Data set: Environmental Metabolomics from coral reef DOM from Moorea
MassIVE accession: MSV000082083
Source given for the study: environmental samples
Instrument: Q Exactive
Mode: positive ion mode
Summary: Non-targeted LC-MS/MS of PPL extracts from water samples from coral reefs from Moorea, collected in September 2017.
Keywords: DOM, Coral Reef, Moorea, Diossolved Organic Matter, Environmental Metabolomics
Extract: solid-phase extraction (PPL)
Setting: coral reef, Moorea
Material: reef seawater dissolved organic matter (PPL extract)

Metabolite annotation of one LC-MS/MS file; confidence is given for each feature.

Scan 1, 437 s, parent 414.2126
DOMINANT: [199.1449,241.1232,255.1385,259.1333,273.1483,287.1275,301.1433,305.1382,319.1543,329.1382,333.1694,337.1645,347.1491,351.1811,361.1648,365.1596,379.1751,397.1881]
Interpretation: Ion C20H32NO8+, likely [M+NH4]+ of C20H28O8; structure open.
Annotated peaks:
- 379.1751 C20H27O7+
- 365.1596 C19H25O7+
- 361.1648 C20H25O6+
- 351.1811 C19H27O6+
- 347.1491 C19H23O6+
- 337.1645 C18H25O6+
- 333.1694 C19H25O5+
- 329.1382 C19H21O5+
- 319.1543 C18H23O5+
- 305.1382 C17H21O5+
- 301.1433 C18H21O4+
- 287.1275 C17H19O4+
- 273.1483 C17H21O3+
- 255.1385 C17H19O2+

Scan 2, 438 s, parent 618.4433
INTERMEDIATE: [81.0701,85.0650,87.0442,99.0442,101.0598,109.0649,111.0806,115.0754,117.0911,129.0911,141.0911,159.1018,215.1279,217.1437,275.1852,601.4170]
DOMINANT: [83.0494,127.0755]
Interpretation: Ion C29H64NO12+, likely [M+NH4]+ of C29H60O12; structure open.
Annotated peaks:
- 601.4170 C29H61O12+
- 275.1852 C14H27O5+
- 217.1437 C11H21O4+
- 215.1279 C11H19O4+
- 159.1018 C8H15O3+
- 141.0911 C8H13O2+
- 129.0911 C7H13O2+
- 127.0755 C7H11O2+
- 117.0911 C6H13O2+
- 115.0754 C6H11O2+
- 111.0806 C7H11O+
- 109.0649 C7H9O+
- 101.0598 C5H9O2+
- 99.0442 C5H7O2+
- 87.0442 C4H7O2+
- 85.0650 C5H9O+
- 83.0494 C5H7O+
- 81.0701 C6H9+

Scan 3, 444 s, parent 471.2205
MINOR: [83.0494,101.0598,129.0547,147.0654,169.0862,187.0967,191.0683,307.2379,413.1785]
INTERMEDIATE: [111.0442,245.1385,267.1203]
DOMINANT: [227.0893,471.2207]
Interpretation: Ion C21H36NaO10+, likely [M+Na]+ of C21H36O10; structure open.
Annotated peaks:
- 471.2207 C21H36NaO10+ (precursor)
- 413.1785 C18H30NaO9+
- 267.1203 C12H20NaO5+
- 245.1385 C12H21O5+
- 227.0893 C9H16NaO5+
- 187.0967 C9H15O4+
- 169.0862 C9H13O3+
- 129.0547 C6H9O3+
- 111.0442 C6H7O2+
- 101.0598 C5H9O2+
- 83.0494 C5H7O+

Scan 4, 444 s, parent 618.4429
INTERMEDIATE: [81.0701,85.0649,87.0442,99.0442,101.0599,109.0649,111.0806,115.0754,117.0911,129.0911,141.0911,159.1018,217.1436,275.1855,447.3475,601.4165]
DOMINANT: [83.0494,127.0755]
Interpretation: Ion C29H64NO12+, likely [M+NH4]+ of C29H60O12; structure open.
Annotated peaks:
- 601.4165 C29H61O12+
- 275.1855 C14H27O5+
- 217.1436 C11H21O4+
- 159.1018 C8H15O3+
- 141.0911 C8H13O2+
- 129.0911 C7H13O2+
- 127.0755 C7H11O2+
- 117.0911 C6H13O2+
- 115.0754 C6H11O2+
- 111.0806 C7H11O+
- 109.0649 C7H9O+
- 101.0599 C5H9O2+
- 99.0442 C5H7O2+
- 87.0442 C4H7O2+
- 85.0649 C5H9O+
- 83.0494 C5H7O+
- 81.0701 C6H9+

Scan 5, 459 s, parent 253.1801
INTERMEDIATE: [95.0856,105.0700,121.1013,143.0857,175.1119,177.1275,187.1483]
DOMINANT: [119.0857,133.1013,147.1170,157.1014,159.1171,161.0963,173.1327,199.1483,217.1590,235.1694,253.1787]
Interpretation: Ion C15H25O3+, likely [M+H]+ of C15H24O3; structure open.
Annotated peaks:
- 253.1787 C15H25O3+ (precursor)
- 235.1694 C15H23O2+
- 217.1590 C15H21O+
- 199.1483 C15H19+
- 187.1483 C14H19+
- 177.1275 C12H17O+
- 175.1119 C12H15O+
- 173.1327 C13H17+
- 159.1171 C12H15+
- 157.1014 C12H13+
- 147.1170 C11H15+
- 133.1013 C10H13+
- 121.1013 C9H13+
- 119.0857 C9H11+
- 105.0700 C8H9+
- 95.0856 C7H11+

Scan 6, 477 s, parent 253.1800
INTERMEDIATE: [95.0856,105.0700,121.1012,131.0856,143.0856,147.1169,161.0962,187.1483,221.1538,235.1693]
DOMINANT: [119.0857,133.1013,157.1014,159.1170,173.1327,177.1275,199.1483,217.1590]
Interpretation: Ion C15H25O3+, likely [M+H]+ of C15H24O3; structure open.
Annotated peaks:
- 235.1693 C15H23O2+
- 221.1538 C14H21O2+
- 217.1590 C15H21O+
- 199.1483 C15H19+
- 187.1483 C14H19+
- 177.1275 C12H17O+
- 173.1327 C13H17+
- 159.1170 C12H15+
- 157.1014 C12H13+
- 147.1169 C11H15+
- 133.1013 C10H13+
- 131.0856 C10H11+
- 121.1012 C9H13+
- 119.0857 C9H11+
- 105.0700 C8H9+
- 95.0856 C7H11+

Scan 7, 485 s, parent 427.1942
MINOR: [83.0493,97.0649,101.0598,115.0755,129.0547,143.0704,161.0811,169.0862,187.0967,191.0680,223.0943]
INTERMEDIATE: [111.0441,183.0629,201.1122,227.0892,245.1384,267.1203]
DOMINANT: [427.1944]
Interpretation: Ion C19H32NaO9+, likely [M+Na]+ of C19H32O9; structure open.
Annotated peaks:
- 427.1944 C19H32NaO9+ (precursor)
- 267.1203 C12H20NaO5+
- 245.1384 C12H21O5+
- 227.0892 C9H16NaO5+
- 223.0943 C10H16NaO4+
- 201.1122 C10H17O4+
- 191.0680 C9H12NaO3+
- 187.0967 C9H15O4+
- 183.0629 C7H12NaO4+
- 169.0862 C9H13O3+
- 161.0811 C7H13O4+
- 143.0704 C7H11O3+
- 129.0547 C6H9O3+
- 115.0755 C6H11O2+
- 111.0441 C6H7O2+
- 101.0598 C5H9O2+
- 83.0493 C5H7O+

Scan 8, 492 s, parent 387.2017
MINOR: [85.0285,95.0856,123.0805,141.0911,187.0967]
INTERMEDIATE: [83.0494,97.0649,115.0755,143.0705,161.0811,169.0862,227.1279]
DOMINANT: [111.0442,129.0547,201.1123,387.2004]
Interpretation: Tentative composition C19H31O8+.
Annotated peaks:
- 387.2004 C19H31O8+ (precursor)
- 227.1279 C12H19O4+
- 201.1123 C10H17O4+
- 169.0862 C9H13O3+
- 161.0811 C7H13O4+
- 143.0705 C7H11O3+
- 129.0547 C6H9O3+
- 115.0755 C6H11O2+
- 111.0442 C6H7O2+
- 97.0649 C6H9O+
- 95.0856 C7H11+
- 83.0494 C5H7O+

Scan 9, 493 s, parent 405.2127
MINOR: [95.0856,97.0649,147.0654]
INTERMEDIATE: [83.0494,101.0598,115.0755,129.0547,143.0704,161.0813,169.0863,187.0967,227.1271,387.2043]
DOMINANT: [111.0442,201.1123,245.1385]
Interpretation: Ion C19H33O9+, likely [M+H]+ of C19H32O9; structure open.
Annotated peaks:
- 245.1385 C12H21O5+
- 227.1271 C12H19O4+
- 201.1123 C10H17O4+
- 187.0967 C9H15O4+
- 169.0863 C9H13O3+
- 161.0813 C7H13O4+
- 143.0704 C7H11O3+
- 129.0547 C6H9O3+
- 115.0755 C6H11O2+
- 111.0442 C6H7O2+
- 101.0598 C5H9O2+
- 83.0494 C5H7O+

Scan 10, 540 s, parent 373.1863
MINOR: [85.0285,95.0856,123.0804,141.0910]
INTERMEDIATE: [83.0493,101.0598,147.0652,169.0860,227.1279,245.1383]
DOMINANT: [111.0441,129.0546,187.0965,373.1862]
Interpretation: The ion is C18H29O8+.
Annotated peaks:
- 373.1862 C18H29O8+ (precursor)
- 245.1383 C12H21O5+
- 227.1279 C12H19O4+
- 187.0965 C9H15O4+
- 169.0860 C9H13O3+
- 147.0652 C6H11O4+
- 129.0546 C6H9O3+
- 111.0441 C6H7O2+
- 101.0598 C5H9O2+
- 83.0493 C5H7O+

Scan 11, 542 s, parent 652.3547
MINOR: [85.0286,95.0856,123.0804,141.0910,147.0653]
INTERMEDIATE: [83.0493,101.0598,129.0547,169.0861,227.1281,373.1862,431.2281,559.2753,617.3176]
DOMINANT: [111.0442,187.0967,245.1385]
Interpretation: Ion C30H54NO14+, likely [M+NH4]+ of C30H50O14; structure open.
Annotated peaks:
- 617.3176 C30H49O13+
- 559.2753 C27H43O12+
- 431.2281 C21H35O9+
- 373.1862 C18H29O8+
- 245.1385 C12H21O5+
- 227.1281 C12H19O4+
- 187.0967 C9H15O4+
- 169.0861 C9H13O3+
- 147.0653 C6H11O4+
- 129.0547 C6H9O3+
- 111.0442 C6H7O2+
- 101.0598 C5H9O2+
- 83.0493 C5H7O+

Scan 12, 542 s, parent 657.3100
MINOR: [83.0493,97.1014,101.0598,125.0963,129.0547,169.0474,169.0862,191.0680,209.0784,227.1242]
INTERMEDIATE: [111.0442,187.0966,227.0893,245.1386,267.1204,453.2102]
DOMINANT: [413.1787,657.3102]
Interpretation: Ion C30H50NaO14+, likely [M+Na]+ of C30H50O14; structure open.
Annotated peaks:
- 657.3102 C30H50NaO14+ (precursor)
- 453.2102 C21H34NaO9+
- 413.1787 C18H30NaO9+
- 267.1204 C12H20NaO5+
- 245.1386 C12H21O5+
- 227.0893 C9H16NaO5+
- 209.0784 C9H14NaO4+
- 187.0966 C9H15O4+
- 169.0862 C9H13O3+
- 169.0474 C6H10NaO4+
- 129.0547 C6H9O3+
- 125.0963 C8H13O+
- 111.0442 C6H7O2+
- 101.0598 C5H9O2+
- 97.1014 C7H13+
- 83.0493 C5H7O+

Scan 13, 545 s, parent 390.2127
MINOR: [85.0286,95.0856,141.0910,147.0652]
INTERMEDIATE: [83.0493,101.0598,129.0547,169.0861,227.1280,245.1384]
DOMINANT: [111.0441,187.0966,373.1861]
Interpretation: The ion is C18H32NO8+.
Annotated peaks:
- 373.1861 C18H29O8+
- 245.1384 C12H21O5+
- 227.1280 C12H19O4+
- 187.0966 C9H15O4+
- 169.0861 C9H13O3+
- 129.0547 C6H9O3+
- 111.0441 C6H7O2+
- 101.0598 C5H9O2+
- 83.0493 C5H7O+

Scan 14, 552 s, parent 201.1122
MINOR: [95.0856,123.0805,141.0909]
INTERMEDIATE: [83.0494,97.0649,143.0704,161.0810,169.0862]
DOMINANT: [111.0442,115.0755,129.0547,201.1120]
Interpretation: The ion is C10H17O4+.
Annotated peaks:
- 201.1120 C10H17O4+ (precursor)
- 169.0862 C9H13O3+
- 161.0810 C7H13O4+
- 143.0704 C7H11O3+
- 129.0547 C6H9O3+
- 115.0755 C6H11O2+
- 111.0442 C6H7O2+
- 97.0649 C6H9O+
- 83.0494 C5H7O+

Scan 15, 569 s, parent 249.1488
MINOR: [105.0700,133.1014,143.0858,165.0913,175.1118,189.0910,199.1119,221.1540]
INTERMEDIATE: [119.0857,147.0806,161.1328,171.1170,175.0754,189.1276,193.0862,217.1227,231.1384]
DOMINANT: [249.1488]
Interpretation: The ion is C15H21O3+.
Annotated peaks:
- 249.1488 C15H21O3+ (precursor)
- 231.1384 C15H19O2+
- 221.1540 C14H21O2+
- 217.1227 C14H17O2+
- 199.1119 C14H15O+
- 193.0862 C11H13O3+
- 189.1276 C13H17O+
- 189.0910 C12H13O2+
- 175.1118 C12H15O+
- 175.0754 C11H11O2+
- 171.1170 C13H15+
- 165.0913 C10H13O2+
- 161.1328 C12H17+
- 147.0806 C10H11O+
- 143.0858 C11H11+
- 133.1014 C10H13+
- 119.0857 C9H11+
- 105.0700 C8H9+

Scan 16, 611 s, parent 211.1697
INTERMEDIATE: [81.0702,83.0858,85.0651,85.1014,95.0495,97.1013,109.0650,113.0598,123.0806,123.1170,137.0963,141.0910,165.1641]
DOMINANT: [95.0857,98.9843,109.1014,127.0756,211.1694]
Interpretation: Ion C13H23O2+, likely [M+H]+ of C13H22O2; structure open.
Annotated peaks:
- 211.1694 C13H23O2+ (precursor)
- 165.1641 C12H21+
- 141.0910 C8H13O2+
- 137.0963 C9H13O+
- 127.0756 C7H11O2+
- 123.1170 C9H15+
- 123.0806 C8H11O+
- 113.0598 C6H9O2+
- 109.1014 C8H13+
- 109.0650 C7H9O+
- 97.1013 C7H13+
- 95.0857 C7H11+
- 95.0495 C6H7O+
- 85.1014 C6H13+
- 85.0651 C5H9O+
- 83.0858 C6H11+
- 81.0702 C6H9+

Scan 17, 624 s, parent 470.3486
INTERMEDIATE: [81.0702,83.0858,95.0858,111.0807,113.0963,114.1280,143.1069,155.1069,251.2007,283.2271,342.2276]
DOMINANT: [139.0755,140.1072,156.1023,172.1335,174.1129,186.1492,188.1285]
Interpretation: Tentative composition C26H48NO6+.
Annotated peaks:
- 342.2276 C18H32NO5+
- 283.2271 C17H31O3+
- 251.2007 C16H27O2+
- 188.1285 C9H18NO3+
- 186.1492 C10H20NO2+
- 174.1129 C8H16NO3+
- 172.1335 C9H18NO2+
- 156.1023 C8H14NO2+
- 155.1069 C9H15O2+
- 143.1069 C8H15O2+
- 140.1072 C8H14NO+
- 139.0755 C8H11O2+
- 114.1280 C7H16N+
- 113.0963 C7H13O+
- 111.0807 C7H11O+
- 95.0858 C7H11+
- 83.0858 C6H11+
- 81.0702 C6H9+

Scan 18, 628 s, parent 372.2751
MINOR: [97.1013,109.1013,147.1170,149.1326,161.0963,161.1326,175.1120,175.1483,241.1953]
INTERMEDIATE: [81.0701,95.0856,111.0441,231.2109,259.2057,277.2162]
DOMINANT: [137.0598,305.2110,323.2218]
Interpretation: The ion is C20H38NO5+.
Annotated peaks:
- 323.2218 C19H31O4+
- 305.2110 C19H29O3+
- 277.2162 C18H29O2+
- 259.2057 C18H27O+
- 231.2109 C17H27+
- 147.1170 C11H15+
- 137.0598 C8H9O2+
- 111.0441 C6H7O2+
- 109.1013 C8H13+
- 95.0856 C7H11+
- 81.0701 C6H9+

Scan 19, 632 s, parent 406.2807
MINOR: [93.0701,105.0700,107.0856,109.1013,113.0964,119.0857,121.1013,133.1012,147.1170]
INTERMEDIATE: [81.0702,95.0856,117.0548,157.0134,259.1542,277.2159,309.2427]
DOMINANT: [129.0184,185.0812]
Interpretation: Ion C20H40NO7+, likely [M+NH4]+ of C20H36O7; structure open.
Possible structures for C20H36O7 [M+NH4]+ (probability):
- CCCCCCOC(=O)C(O)(CC(=O)OCCCC)CC(=O)OCCCC, p=0.28
- CCCCCCOC(=O)CC(O)(CC(=O)OCCCC)C(=O)OCCCC (in silico), p=0.15
- tributyl 2-ethoxypropane-1,2,3-tricarboxylate, CCCCOC(=O)CC(CC(=O)OCCCC)(OCC)C(=O)OCCCC, p=0.04
- none of these, p=0.53
Annotated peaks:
- 309.2427 C19H33O3+
- 277.2159 C18H29O2+
- 259.1542 C13H23O5+
- 185.0812 C9H13O4+
- 157.0134 C6H5O5+
- 129.0184 C5H5O4+
- 121.1013 C9H13+
- 117.0548 C5H9O3+
- 95.0856 C7H11+
- 81.0702 C6H9+

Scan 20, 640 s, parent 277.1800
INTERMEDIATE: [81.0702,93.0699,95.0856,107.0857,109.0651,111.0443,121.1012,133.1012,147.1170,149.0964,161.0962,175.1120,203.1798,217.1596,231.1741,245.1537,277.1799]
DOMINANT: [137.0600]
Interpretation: The ion is C17H25O3+.
Annotated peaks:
- 277.1799 C17H25O3+ (precursor)
- 245.1537 C16H21O2+
- 231.1741 C16H23O+
- 217.1596 C15H21O+
- 203.1798 C15H23+
- 175.1120 C12H15O+
- 161.0962 C11H13O+
- 149.0964 C10H13O+
- 147.1170 C11H15+
- 137.0600 C8H9O2+
- 133.1012 C10H13+
- 121.1012 C9H13+
- 111.0443 C6H7O2+
- 109.0651 C7H9O+
- 107.0857 C8H11+
- 95.0856 C7H11+
- 93.0699 C7H9+
- 81.0702 C6H9+

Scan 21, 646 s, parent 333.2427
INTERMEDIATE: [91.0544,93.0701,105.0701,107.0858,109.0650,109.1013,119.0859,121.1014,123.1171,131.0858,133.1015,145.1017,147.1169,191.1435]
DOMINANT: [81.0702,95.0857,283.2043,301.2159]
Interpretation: The ion is C21H33O3+.
Annotated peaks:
- 301.2159 C20H29O2+
- 191.1435 C13H19O+
- 147.1169 C11H15+
- 145.1017 C11H13+
- 133.1015 C10H13+
- 131.0858 C10H11+
- 123.1171 C9H15+
- 121.1014 C9H13+
- 119.0859 C9H11+
- 109.1013 C8H13+
- 109.0650 C7H9O+
- 107.0858 C8H11+
- 105.0701 C8H9+
- 95.0857 C7H11+
- 93.0701 C7H9+
- 91.0544 C7H7+
- 81.0702 C6H9+

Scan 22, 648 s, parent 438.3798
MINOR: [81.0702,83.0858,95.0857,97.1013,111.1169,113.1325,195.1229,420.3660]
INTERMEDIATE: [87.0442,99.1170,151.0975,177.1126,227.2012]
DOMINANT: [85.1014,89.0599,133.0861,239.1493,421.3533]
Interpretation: Ion C23H52NO6+, likely [M+NH4]+ of C23H48O6; structure open.
Possible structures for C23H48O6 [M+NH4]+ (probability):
- 2-[2-[2-[2-(2-tridecoxyethoxy)ethoxy]ethoxy]ethoxy]ethanol, CCCCCCCCCCCCCOCCOCCOCCOCCOCCO, p=0.30
- none of these, p=0.70
Annotated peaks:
- 421.3533 C23H49O6+
- 239.1493 C10H23O6+
- 227.2012 C14H27O2+
- 195.1229 C8H19O5+
- 151.0975 C6H15O4+
- 111.1169 C8H15+
- 99.1170 C7H15+
- 97.1013 C7H13+
- 87.0442 C4H7O2+
- 85.1014 C6H13+
- 83.0858 C6H11+

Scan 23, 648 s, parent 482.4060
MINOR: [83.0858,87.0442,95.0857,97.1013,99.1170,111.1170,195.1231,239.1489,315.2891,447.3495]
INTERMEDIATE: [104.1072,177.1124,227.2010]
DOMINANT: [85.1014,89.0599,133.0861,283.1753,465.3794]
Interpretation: Ion C25H56NO7+, likely [M+NH4]+ of C25H52O7; structure open. Likely class: Organooxygen compounds.
Possible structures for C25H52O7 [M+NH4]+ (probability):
- CCCCCCCCCCCCCOCCOCCOCCOCCOCCOCCO, p=0.30
- CC(C)CCCCCCCCCCOCCOCCOCCOCCOCCOCCO, p=0.09
- none of these, p=0.61
Annotated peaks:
- 465.3794 C25H53O7+
- 283.1753 C12H27O7+
- 239.1489 C10H23O6+
- 227.2010 C14H27O2+
- 195.1231 C8H19O5+
- 111.1170 C8H15+
- 99.1170 C7H15+
- 97.1013 C7H13+
- 85.1014 C6H13+

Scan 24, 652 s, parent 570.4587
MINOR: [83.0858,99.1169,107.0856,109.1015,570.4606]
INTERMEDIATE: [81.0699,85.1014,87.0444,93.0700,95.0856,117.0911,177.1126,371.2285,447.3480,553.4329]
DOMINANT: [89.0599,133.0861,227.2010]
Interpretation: Ion C29H64NO9+, likely [M+NH4]+ of C29H60O9; structure open.
Possible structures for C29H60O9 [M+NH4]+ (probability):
- CCCCCCCCCCCCCOCCOCCOCCOCCOCCOCCOCCOCCO, p=0.30
- CC(C)CCCCCCCCCCOCCOCCOCCOCCOCCOCCOCCOCCO, p=0.07
- none of these, p=0.63
Annotated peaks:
- 570.4606 C29H64NO9+ (precursor)
- 553.4329 C29H61O9+
- 371.2285 C16H35O9+
- 227.2010 C14H27O2+
- 177.1126 C8H17O4+
- 133.0861 C6H13O3+
- 117.0911 C6H13O2+
- 109.1015 C8H13+
- 107.0856 C8H11+
- 99.1169 C7H15+
- 95.0856 C7H11+
- 93.0700 C7H9+
- 89.0599 C4H9O2+
- 87.0444 C4H7O2+
- 85.1014 C6H13+
- 83.0858 C6H11+
- 81.0699 C6H9+

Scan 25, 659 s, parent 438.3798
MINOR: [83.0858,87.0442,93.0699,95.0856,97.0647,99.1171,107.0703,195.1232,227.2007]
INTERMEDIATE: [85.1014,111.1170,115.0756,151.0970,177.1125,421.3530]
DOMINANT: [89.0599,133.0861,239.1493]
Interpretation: Ion C23H52NO6+, likely [M+NH4]+ of C23H48O6; structure open. Likely class: Organooxygen compounds.
Possible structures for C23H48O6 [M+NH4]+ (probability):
- 2-[2-[2-[2-(2-tridecoxyethoxy)ethoxy]ethoxy]ethoxy]ethanol, CCCCCCCCCCCCCOCCOCCOCCOCCOCCO, p=0.30
- none of these, p=0.70
Annotated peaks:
- 421.3530 C23H49O6+
- 239.1493 C10H23O6+
- 195.1232 C8H19O5+
- 151.0970 C6H15O4+
- 115.0756 C6H11O2+
- 111.1170 C8H15+
- 85.1014 C6H13+

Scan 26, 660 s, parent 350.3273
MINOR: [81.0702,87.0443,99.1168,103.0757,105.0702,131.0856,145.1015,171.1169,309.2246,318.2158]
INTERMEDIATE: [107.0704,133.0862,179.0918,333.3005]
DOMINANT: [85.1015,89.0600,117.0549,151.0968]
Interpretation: Ion C19H44NO4+, likely [M+NH4]+ of C19H40O4; structure open.
Possible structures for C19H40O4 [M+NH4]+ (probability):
- 2-[2-(2-tridecoxyethoxy)ethoxy]ethanol, CCCCCCCCCCCCCOCCOCCOCCO, p=0.48
- none of these, p=0.52
Annotated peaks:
- 333.3005 C19H41O4+
- 151.0968 C6H15O4+
- 117.0549 C5H9O3+
- 107.0704 C4H11O3+
- 85.1015 C6H13+

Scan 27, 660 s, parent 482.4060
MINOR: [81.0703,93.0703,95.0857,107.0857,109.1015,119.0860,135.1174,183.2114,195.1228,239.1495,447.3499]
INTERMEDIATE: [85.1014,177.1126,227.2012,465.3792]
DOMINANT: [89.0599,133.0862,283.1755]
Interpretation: Ion C25H56NO7+, likely [M+NH4]+ of C25H52O7; structure open. Likely class: Organooxygen compounds.
Possible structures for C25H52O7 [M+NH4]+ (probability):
- CCCCCCCCCCCCCOCCOCCOCCOCCOCCOCCO, p=0.30
- CC(C)CCCCCCCCCCOCCOCCOCCOCCOCCOCCO, p=0.12
- none of these, p=0.58
Annotated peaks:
- 465.3792 C25H53O7+
- 283.1755 C12H27O7+
- 227.2012 C14H27O2+
- 195.1228 C8H19O5+
- 135.1174 C10H15+
- 85.1014 C6H13+

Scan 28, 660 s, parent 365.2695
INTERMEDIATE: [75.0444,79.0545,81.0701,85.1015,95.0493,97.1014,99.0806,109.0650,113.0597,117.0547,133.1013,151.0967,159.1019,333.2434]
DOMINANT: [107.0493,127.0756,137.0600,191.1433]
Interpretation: Tentative composition C22H37O4+.
Annotated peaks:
- 333.2434 C21H33O3+
- 191.1433 C13H19O+
- 159.1019 C8H15O3+
- 151.0967 C6H15O4+
- 137.0600 C8H9O2+
- 133.1013 C10H13+
- 127.0756 C7H11O2+
- 117.0547 C5H9O3+
- 113.0597 C6H9O2+
- 109.0650 C7H9O+
- 107.0493 C7H7O+
- 99.0806 C6H11O+
- 97.1014 C7H13+
- 95.0493 C6H7O+
- 85.1015 C6H13+
- 81.0701 C6H9+
- 79.0545 C6H7+
- 75.0444 C3H7O2+

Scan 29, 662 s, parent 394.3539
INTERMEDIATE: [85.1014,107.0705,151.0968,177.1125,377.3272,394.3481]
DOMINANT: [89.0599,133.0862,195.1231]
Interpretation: Ion C21H48NO5+, likely [M+NH4]+ of C21H44O5; structure open.
Possible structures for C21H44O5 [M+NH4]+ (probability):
- 2-[2-[2-(2-tridecoxyethoxy)ethoxy]ethoxy]ethanol, CCCCCCCCCCCCCOCCOCCOCCOCCO, p=0.13
- 2-[2-[2-(2-tridecan-7-yloxyethoxy)ethoxy]ethoxy]ethanol, CCCCCCC(CCCCCC)OCCOCCOCCOCCO, p=0.06
- CCCCCCCCCCCC(C)OCCOCCOCCOCCO (in silico), p=0.04
- none of these, p=0.77
Annotated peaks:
- 377.3272 C21H45O5+
- 195.1231 C8H19O5+
- 151.0968 C6H15O4+
- 107.0705 C4H11O3+
- 85.1014 C6H13+
